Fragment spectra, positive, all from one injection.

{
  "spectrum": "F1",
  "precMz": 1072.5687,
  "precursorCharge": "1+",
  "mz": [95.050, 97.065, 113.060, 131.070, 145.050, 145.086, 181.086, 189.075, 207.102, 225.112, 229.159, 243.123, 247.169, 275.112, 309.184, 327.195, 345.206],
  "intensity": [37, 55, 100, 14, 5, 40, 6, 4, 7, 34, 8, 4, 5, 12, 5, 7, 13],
  "assignment": ["C6H7O+", "C6H9O+", "C6H9O2+", "C6H11O3+", "C6H9O4+", "C7H13O3+", "C10H13O3+", "C8H13O5+", "C12H15O3+", "C12H17O4+", "C16H21O+", "C12H19O5+", "C16H23O2+", "C12H19O7+", "C21H25O2+", "C21H27O3+", "C21H29O4+"]
}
Ion C53H86NO21+, likely [M+NH4]+ of C53H82O21; structure open. Elutes at 375 s.

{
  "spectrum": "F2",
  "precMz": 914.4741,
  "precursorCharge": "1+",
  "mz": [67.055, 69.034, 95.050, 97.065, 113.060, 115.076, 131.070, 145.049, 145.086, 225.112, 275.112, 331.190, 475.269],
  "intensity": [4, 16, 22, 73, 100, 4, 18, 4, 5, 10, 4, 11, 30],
  "assignment": ["C5H7+", "C4H5O+", "C6H7O+", "C6H9O+", "C6H9O2+", "C6H11O2+", "C6H11O3+", "C6H9O4+", "C7H13O3+", "C12H17O4+", "C12H19O7+", "C20H27O4+", "C27H39O7+"]
}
Ion C45H72NO18+, likely [M+NH4]+ of C45H68O18; structure open. Elutes at 377 s.
Ranked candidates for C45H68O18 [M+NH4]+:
9% COC1CC(OC2CC3=CCC4C(=O)C(c5ccoc5C)CCC4C3(C)CC2O)OC(C)C1OC1CC(O)C(OC2CC(O)C(OC3OC(CO)C(O)C(O)C3O)C(C)O2)C(C)O1 (in silico)
6% COC1CC(OC2C(O)CC(OC3C(O)CC(OC4CC5=CCC6C(=O)C(c7ccoc7C)CCC6C5(C)CC4O)OC3C)OC2C)OC(C)C1OC1OC(CO)C(O)C(O)C1O
85% not listed

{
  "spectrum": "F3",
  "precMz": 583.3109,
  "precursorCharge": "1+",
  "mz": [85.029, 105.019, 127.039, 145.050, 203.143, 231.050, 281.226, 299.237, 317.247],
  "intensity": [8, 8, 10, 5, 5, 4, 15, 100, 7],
  "assignment": ["C4H5O2+", "C3H5O4+", "C6H7O3+", "C6H9O4+", "C14H19O+", "C9H11O7+", "C21H29+", "C21H31O+", "C21H33O2+"]
}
Ion C30H47O11+, likely [M+H]+ of C30H46O11; structure open. Elutes at 378 s.
Ranked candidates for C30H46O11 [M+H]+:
15% CC(=O)C1CCC2(O)C3CCC4CC(OC5OC(COC(=O)CC(=O)O)C(O)C(O)C5O)CCC4(C)C3CCC12C (in silico)
85% not listed

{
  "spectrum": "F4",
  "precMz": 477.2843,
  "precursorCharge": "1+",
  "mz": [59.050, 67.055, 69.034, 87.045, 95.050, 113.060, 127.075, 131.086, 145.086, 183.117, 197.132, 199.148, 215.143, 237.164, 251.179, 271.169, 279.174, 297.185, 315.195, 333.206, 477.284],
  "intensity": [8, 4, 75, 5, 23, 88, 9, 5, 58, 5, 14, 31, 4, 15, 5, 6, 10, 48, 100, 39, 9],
  "assignment": ["C3H7O+", "C5H7+", "C4H5O+", "C4H7O2+", "C6H7O+", "C6H9O2+", "", "", "C7H13O3+", "", "", "", "", "", "", "", "", "C20H25O2+", "C20H27O3+", "C20H29O4+", "C27H41O7+ (precursor)"]
}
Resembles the [M+H]+ spectrum of Periplocymarin (COC1CC(OC2CCC3(C)C4CCC5(C)C(C6=CC(=O)OC6)CCC5(O)C4CCC3(O)C2)OC(C)C1O, m/z 535.3265); the precursor differs by -C3H6O. 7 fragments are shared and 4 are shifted. Likely C27H40O7, observed as [M+H]+. The link is tentative. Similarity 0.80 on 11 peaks. Elutes at 380 s.

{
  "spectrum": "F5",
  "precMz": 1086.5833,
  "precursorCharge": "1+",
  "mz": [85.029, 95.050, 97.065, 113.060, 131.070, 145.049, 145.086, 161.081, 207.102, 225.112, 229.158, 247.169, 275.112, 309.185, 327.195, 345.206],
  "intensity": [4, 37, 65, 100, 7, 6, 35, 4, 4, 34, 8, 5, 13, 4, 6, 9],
  "assignment": ["C4H5O2+", "C6H7O+", "C6H9O+", "C6H9O2+", "C6H11O3+", "C6H9O4+", "C7H13O3+", "C7H13O4+", "C12H15O3+", "C12H17O4+", "C16H21O+", "C16H23O2+", "C12H19O7+", "C21H25O2+", "C21H27O3+", "C21H29O4+"]
}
Ion C54H88NO21+, likely [M+NH4]+ of C54H84O21; structure open. Elutes at 380 s.
Ranked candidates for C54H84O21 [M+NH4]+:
6% COC1CC(OC2CC3=CCC4C(=O)C(C)(c5ccoc5C)CCC4C3(C)CC2O)OC(C)C1OC1CC(O)C(OC2CC(OC)C(OC3CC(OC)C(OC4OC(CO)C(O)C(O)C4O)C(C)O3)C(C)O2)C(C)O1 (in silico)
4% COC1CC(OC2C(C)OC(OC3CC4=CCC5C(=O)C(C)(c6ccoc6C)CCC5C4(C)CC3O)CC2OC)OC(C)C1OC1CC(O)C(OC2CC(OC)C(OC3OC(CO)C(O)C(O)C3O)C(C)O2)C(C)O1 (in silico)
90% not listed

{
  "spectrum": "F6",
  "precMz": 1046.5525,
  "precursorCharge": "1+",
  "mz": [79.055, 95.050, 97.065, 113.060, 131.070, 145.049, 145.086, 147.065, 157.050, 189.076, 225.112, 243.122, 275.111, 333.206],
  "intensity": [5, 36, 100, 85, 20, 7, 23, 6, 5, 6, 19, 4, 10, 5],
  "assignment": ["C6H7+", "C6H7O+", "C6H9O+", "C6H9O2+", "C6H11O3+", "C6H9O4+", "C7H13O3+", "C6H11O4+", "C7H9O4+", "C8H13O5+", "C12H17O4+", "C12H19O5+", "", "C20H29O4+"]
}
Ion C51H84NO21+, likely [M+NH4]+ of C51H80O21; structure open. Elutes at 382 s.

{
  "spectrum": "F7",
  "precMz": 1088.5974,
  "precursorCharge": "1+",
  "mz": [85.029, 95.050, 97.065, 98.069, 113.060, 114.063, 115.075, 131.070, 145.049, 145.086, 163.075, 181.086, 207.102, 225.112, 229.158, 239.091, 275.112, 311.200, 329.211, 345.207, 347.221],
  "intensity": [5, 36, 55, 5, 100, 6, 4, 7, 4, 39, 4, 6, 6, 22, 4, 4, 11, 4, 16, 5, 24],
  "assignment": ["C4H5O2+", "C6H7O+", "C6H9O+", "", "C6H9O2+", "", "C6H11O2+", "C6H11O3+", "C6H9O4+", "C7H13O3+", "C10H11O2+", "C10H13O3+", "C12H15O3+", "C12H17O4+", "C16H21O+", "C12H15O5+", "C12H19O7+", "C21H27O2+", "C21H29O3+", "C21H29O4+", "C21H31O4+"]
}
Ion C54H90NO21+, likely [M+NH4]+ of C54H86O21; structure open. Elutes at 383 s.

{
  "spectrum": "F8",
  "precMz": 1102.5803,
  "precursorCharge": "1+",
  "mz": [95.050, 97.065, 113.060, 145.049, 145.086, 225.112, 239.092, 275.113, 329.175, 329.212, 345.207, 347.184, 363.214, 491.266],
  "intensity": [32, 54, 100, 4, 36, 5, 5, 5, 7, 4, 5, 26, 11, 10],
  "assignment": ["C6H7O+", "C6H9O+", "C6H9O2+", "C6H9O4+", "C7H13O3+", "C12H17O4+", "C12H15O5+", "C12H19O7+", "C20H25O4+", "C21H29O3+", "C21H29O4+", "C20H27O5+", "", "C27H39O8+"]
}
Ion C54H88NO22+, likely [M+NH4]+ of C54H84O22; structure open. Elutes at 384 s.
Ranked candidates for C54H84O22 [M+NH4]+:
10% COC1CC(OC2CCC3(C)C(=CCC4C(=O)OC5COC6(C)OC=C(CCC43)C56)C2)OC(C)C1OC1CC(O)C(OC2CC(OC)C(OC3CC(OC)C(OC4OC(CO)C(O)C(O)C4O)C(C)O3)C(C)O2)C(C)O1
90% not listed

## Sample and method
Sample origin: Pachypodium succulentum
MS platform: Orbitrap Fusion
Study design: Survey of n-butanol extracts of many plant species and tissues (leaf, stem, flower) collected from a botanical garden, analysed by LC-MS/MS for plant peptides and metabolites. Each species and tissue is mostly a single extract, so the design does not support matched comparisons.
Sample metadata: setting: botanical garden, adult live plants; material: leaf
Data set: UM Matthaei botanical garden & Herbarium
